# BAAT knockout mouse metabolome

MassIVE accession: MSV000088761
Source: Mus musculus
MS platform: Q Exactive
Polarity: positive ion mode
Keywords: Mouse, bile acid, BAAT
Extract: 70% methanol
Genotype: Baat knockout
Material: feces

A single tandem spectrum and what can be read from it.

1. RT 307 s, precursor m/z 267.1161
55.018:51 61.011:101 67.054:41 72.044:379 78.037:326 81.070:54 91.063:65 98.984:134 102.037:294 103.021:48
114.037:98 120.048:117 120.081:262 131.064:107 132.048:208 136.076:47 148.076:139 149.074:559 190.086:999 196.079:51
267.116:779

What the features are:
1 (267.1161): Composition C13H19N2O2S+; not identified further.
Annotated peaks: 55.018 C3H3O+ | 61.011 C2H5S+ | 67.054 C5H7+ | 72.044 C3H6NO+ | 78.037 C2H8NS+ | 81.070 C6H9+ | 102.037 C4H8NS+ | 103.021 C4H7OS+ | 114.037 C5H8NS+ | 120.048 C4H10NOS+ | 120.081 C8H10N+ | 131.064 C5H11N2S+ | 132.048 C5H10NOS+ | 136.076 C8H10NO+ | 148.076 C9H10NO+ | 149.074 C5H13N2OS+ | 190.086 C11H12NO2+ (C2H7NS lost) | 196.079 C10H14NOS+ (C3H5NO lost) | 267.116 precursor
